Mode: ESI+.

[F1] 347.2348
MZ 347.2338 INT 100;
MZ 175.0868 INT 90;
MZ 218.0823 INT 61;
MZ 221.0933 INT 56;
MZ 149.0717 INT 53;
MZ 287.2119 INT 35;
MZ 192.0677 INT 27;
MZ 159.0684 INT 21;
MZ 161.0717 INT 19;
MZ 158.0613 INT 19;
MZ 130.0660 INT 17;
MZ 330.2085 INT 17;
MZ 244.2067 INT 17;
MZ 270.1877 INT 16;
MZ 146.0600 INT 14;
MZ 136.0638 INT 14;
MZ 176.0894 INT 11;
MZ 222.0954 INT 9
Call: Ion C20H31N2O3+, likely [M+H]+ of C20H30N2O3; structure open. (p = 0.89). RT = 427 s.
Assigned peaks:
- 347.2338 C20H31N2O3+ (precursor)
- 330.2085 C20H28NO3+
- 287.2119 C18H27N2O+
- 244.2067 C17H26N+
- 221.0933 C11H13N2O3+
- 218.0823 C12H12NO3+
- 175.0868 C10H11N2O+
- 161.0717 C9H9N2O+
- 159.0684 C10H9NO+•
- 158.0613 C10H8NO+
- 149.0717 C8H9N2O+
- 146.0600 C9H8NO+
- 136.0638 C7H8N2O+•
- 130.0660 C9H8N+

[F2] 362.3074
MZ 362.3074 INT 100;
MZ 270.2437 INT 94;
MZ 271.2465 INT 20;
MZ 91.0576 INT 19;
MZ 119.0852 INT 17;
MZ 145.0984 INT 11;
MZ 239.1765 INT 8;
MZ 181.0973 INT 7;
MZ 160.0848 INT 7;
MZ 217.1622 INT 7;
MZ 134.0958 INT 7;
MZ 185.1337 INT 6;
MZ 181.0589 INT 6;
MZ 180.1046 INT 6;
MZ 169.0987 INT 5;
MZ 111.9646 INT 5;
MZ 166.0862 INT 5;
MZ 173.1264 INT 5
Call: The ion is C23H40NO2+. (p = 0.93). RT = 427 s.
Assigned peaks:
- 362.3074 C23H40NO2+ (precursor)
- 270.2437 C16H32NO2+
- 185.1337 C14H17+
- 166.0862 C9H12NO2+
- 134.0958 C9H12N+
- 119.0852 C9H11+

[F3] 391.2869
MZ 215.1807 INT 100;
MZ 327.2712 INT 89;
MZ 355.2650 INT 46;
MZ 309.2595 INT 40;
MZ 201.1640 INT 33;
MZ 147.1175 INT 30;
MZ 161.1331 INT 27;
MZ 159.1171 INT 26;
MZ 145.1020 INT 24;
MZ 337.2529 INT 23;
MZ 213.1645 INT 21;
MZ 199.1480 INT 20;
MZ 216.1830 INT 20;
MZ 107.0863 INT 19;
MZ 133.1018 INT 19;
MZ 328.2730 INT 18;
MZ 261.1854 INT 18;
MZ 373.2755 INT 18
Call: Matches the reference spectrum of 12-Ketolithocholic acid. Formula C24H38O4, ion [M+H]+, structure CC(CCC(=O)O)C1CCC2C3CCC4CC(O)CCC4(C)C3CC(=O)C12C. RT = 443 s.
Assigned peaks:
- 373.2755 C24H37O3+
- 355.2650 C24H35O2+
- 337.2529 C24H33O+
- 309.2595 C23H33+
- 261.1854 C17H25O2+
- 215.1807 C16H23+
- 213.1645 C16H21+
- 201.1640 C15H21+
- 199.1480 C15H19+
- 161.1331 C12H17+
- 159.1171 C12H15+
- 147.1175 C11H15+
- 145.1020 C11H13+
- 133.1018 C10H13+
- 107.0863 C8H11+

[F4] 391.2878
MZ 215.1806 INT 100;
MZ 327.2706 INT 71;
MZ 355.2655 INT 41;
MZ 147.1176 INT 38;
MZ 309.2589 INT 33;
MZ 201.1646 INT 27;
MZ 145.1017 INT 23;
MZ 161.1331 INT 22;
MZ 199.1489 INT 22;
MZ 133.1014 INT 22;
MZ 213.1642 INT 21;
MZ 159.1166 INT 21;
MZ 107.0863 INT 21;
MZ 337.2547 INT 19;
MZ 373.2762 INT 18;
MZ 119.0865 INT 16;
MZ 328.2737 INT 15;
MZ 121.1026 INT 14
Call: 12-Ketolithocholic acid, C24H38O4, [M+H]+, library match (level 2). SMILES CC(CCC(=O)O)C1CCC2C3CCC4CC(O)CCC4(C)C3CC(=O)C12C. Compound class: Lipids and lipid-like molecules > Steroids and steroid derivatives. RT = 445 s.
Assigned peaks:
- 373.2762 C24H37O3+
- 355.2655 C24H35O2+
- 337.2547 C24H33O+
- 327.2706 C23H35O+
- 309.2589 C23H33+
- 215.1806 C16H23+
- 213.1642 C16H21+
- 201.1646 C15H21+
- 199.1489 C15H19+
- 161.1331 C12H17+
- 159.1166 C12H15+
- 147.1176 C11H15+
- 145.1017 C11H13+
- 133.1014 C10H13+
- 119.0865 C9H11+
- 107.0863 C8H11+

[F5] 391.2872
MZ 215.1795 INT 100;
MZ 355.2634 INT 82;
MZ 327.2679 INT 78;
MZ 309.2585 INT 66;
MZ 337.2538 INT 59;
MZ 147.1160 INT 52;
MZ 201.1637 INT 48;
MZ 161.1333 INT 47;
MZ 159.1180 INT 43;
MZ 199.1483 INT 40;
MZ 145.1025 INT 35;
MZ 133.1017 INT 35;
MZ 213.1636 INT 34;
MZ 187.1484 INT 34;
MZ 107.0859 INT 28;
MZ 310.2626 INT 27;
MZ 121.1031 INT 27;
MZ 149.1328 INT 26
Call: Neutral formula C24H38O4 ([M+H]+); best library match 12-Ketolithocholic acid, SMILES CC(CCC(=O)O)C1CCC2C3CCC4CC(O)CCC4(C)C3CC(=O)C12C. RT = 449 s.
Assigned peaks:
- 355.2634 C24H35O2+
- 337.2538 C24H33O+
- 327.2679 C23H35O+
- 309.2585 C23H33+
- 215.1795 C16H23+
- 213.1636 C16H21+
- 201.1637 C15H21+
- 199.1483 C15H19+
- 187.1484 C14H19+
- 161.1333 C12H17+
- 159.1180 C12H15+
- 149.1328 C11H17+
- 147.1160 C11H15+
- 145.1025 C11H13+
- 133.1017 C10H13+
- 107.0859 C8H11+

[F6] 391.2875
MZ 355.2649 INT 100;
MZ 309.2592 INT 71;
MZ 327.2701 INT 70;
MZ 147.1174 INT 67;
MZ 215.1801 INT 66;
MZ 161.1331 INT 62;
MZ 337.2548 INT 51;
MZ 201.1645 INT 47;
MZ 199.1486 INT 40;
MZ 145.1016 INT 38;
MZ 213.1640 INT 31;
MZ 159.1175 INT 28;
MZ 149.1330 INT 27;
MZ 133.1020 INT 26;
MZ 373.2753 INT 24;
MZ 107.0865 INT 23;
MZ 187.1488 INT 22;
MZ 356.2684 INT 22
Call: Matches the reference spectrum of 12-Ketolithocholic acid. Formula C24H38O4, ion [M+H]+, structure CC(CCC(=O)O)C1CCC2C3CCC4CC(O)CCC4(C)C3CC(=O)C12C. RT = 452 s.
Assigned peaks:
- 373.2753 C24H37O3+
- 355.2649 C24H35O2+
- 337.2548 C24H33O+
- 327.2701 C23H35O+
- 309.2592 C23H33+
- 215.1801 C16H23+
- 213.1640 C16H21+
- 201.1645 C15H21+
- 199.1486 C15H19+
- 187.1488 C14H19+
- 161.1331 C12H17+
- 159.1175 C12H15+
- 149.1330 C11H17+
- 147.1174 C11H15+
- 145.1016 C11H13+
- 133.1020 C10H13+
- 107.0865 C8H11+

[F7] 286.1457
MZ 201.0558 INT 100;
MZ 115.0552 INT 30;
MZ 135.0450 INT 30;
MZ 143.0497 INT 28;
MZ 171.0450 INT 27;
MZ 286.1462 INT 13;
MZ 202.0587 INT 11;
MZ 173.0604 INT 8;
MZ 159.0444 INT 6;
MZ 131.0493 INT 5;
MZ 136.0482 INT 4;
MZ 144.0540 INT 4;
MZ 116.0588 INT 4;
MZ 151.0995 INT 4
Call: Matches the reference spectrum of Piperine. Formula C17H19NO3, ion [M+H]+, structure O=C(C=CC=Cc1ccc2c(c1)OCO2)N1CCCCC1. Class: Alkaloids and derivatives. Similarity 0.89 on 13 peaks. RT = 455 s.
Assigned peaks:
- 286.1462 C17H20NO3+ (precursor)
- 201.0558 C12H9O3+ (piece *C(=O)C=CC=Cc1ccc2c(c1)OCO2)
- 173.0604 C11H9O2+ (piece *C=CC=Cc1ccc2c(c1)OCO2)
- 171.0450 C11H7O2+
- 159.0444 C10H7O2+
- 143.0497 C10H7O+
- 135.0450 C8H7O2+
- 131.0493 C9H7O+
- 115.0552 C9H7+

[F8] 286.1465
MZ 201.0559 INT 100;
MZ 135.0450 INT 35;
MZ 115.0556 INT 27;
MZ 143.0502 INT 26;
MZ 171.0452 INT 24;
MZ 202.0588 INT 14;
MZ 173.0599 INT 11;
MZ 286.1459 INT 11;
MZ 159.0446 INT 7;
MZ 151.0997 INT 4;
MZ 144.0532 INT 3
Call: Putatively Piperine (C17H19NO3, [M+H]+): O=C(C=CC=Cc1ccc2c(c1)OCO2)N1CCCCC1. Belongs to Alkaloids and derivatives. RT = 457 s.
Assigned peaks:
- 286.1459 C17H20NO3+ (precursor)
- 201.0559 C12H9O3+ (piece *C(=O)C=CC=Cc1ccc2c(c1)OCO2)
- 173.0599 C11H9O2+ (piece *C=CC=Cc1ccc2c(c1)OCO2)
- 171.0452 C11H7O2+
- 159.0446 C10H7O2+
- 143.0502 C10H7O+
- 135.0450 C8H7O2+

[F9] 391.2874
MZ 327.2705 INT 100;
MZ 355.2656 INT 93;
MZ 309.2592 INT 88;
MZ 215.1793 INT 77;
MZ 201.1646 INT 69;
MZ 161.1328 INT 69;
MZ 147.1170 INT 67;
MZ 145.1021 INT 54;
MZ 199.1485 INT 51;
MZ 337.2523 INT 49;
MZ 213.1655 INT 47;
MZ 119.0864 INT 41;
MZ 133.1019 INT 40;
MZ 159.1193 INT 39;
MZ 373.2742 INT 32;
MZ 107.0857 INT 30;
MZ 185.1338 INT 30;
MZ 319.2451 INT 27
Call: 12-Ketolithocholic acid, C24H38O4, [M+H]+, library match (level 2). SMILES CC(CCC(=O)O)C1CCC2C3CCC4CC(O)CCC4(C)C3CC(=O)C12C. (Lipids and lipid-like molecules > Steroids and steroid derivatives). RT = 460 s.
Assigned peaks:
- 373.2742 C24H37O3+
- 355.2656 C24H35O2+
- 337.2523 C24H33O+
- 327.2705 C23H35O+
- 309.2592 C23H33+
- 215.1793 C16H23+
- 213.1655 C16H21+
- 201.1646 C15H21+
- 199.1485 C15H19+
- 185.1338 C14H17+
- 161.1328 C12H17+
- 147.1170 C11H15+
- 145.1021 C11H13+
- 133.1019 C10H13+
- 119.0864 C9H11+
- 107.0857 C8H11+

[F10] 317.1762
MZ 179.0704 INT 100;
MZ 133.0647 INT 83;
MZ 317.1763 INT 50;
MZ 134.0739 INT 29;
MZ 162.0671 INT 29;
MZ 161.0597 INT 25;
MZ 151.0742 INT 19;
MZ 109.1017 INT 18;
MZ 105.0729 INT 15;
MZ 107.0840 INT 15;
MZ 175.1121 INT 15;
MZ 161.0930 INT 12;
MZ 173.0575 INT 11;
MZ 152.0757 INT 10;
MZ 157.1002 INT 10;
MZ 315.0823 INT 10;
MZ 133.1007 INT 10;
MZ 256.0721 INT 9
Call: The ion is C19H25O4+. (p = 0.99). RT = 464 s.
Assigned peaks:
- 317.1763 C19H25O4+ (precursor)
- 179.0704 C10H11O3+
- 175.1121 C12H15O+
- 162.0671 C10H10O2+•
- 161.0597 C10H9O2+
- 157.1002 C12H13+
- 134.0739 C9H10O+•
- 133.1007 C10H13+
- 133.0647 C9H9O+
- 109.1017 C8H13+

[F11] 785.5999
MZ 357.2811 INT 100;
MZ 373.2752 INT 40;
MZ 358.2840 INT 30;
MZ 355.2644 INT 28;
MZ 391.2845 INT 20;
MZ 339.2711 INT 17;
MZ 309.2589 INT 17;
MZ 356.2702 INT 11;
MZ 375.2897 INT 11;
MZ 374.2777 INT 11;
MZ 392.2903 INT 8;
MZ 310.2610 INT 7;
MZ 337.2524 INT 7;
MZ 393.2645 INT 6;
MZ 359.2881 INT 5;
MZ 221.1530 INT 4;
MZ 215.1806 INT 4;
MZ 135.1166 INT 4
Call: The ion is C48H81O8+. Class: Steroids and steroid derivatives. (p = 1.00). RT = 467 s.
Assigned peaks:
- 393.2645 C23H37O5+
- 391.2845 C24H39O4+
- 375.2897 C24H39O3+
- 373.2752 C24H37O3+
- 357.2811 C24H37O2+
- 355.2644 C24H35O2+
- 339.2711 C24H35O+
- 337.2524 C24H33O+
- 309.2589 C23H33+
- 221.1530 C14H21O2+
Structure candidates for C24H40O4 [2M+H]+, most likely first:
- Deoxycholic acid, CC(CCC(=O)O)C1CCC2C3CCC4CC(O)CCC4(C)C3CC(O)C12C 0.30
- ChenoDeoxyCholic acid, CC(CCC(=O)O)C1CCC2C3C(O)CC4CC(O)CCC4(C)C3CCC12C 0.13
- Hyodeoxycholic acid, CC(CCC(=O)O)C1CCC2C3CC(O)C4CC(O)CCC4(C)C3CCC12C 0.05
- CC(CCC(=O)O)C1CCC2C3CCC4CC(O)CCC4(C)C3C(O)CC12C 0.04
- 1beta,3alpha-Dihydroxy-5beta-cholan-24-oic Acid, CC(CCC(=O)O)C1CCC2C3CCC4CC(O)CC(O)C4(C)C3CCC12C 0.03
- other 0.45

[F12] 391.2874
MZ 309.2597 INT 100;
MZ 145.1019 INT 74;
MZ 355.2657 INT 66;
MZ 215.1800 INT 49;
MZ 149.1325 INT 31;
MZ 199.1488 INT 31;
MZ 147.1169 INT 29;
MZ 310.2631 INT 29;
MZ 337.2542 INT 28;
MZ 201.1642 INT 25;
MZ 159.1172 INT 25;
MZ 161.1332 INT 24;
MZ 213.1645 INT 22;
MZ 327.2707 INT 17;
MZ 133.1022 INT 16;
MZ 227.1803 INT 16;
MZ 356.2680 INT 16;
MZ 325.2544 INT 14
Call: [M+H]+, C24H38O4, CC(CCC(=O)O)C1CCC2C3CCC4CC(O)CCC4(C)C3CC(=O)C12C, 12-Ketolithocholic acid [level 2] May be an in-source fragment of F11. RT = 468 s.
Assigned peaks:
- 355.2657 C24H35O2+
- 337.2542 C24H33O+
- 327.2707 C23H35O+
- 309.2597 C23H33+
- 227.1803 C17H23+
- 215.1800 C16H23+
- 213.1645 C16H21+
- 201.1642 C15H21+
- 199.1488 C15H19+
- 161.1332 C12H17+
- 159.1172 C12H15+
- 149.1325 C11H17+
- 147.1169 C11H15+
- 145.1019 C11H13+
- 133.1022 C10H13+

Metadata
Source: Homo sapiens
MS platform: maXis
Study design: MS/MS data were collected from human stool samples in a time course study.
Method: maXis instrument, MS/MS
Material: stool
Project: Human Stool Study from Human Stool
Tags: Human, Time Course, Stool
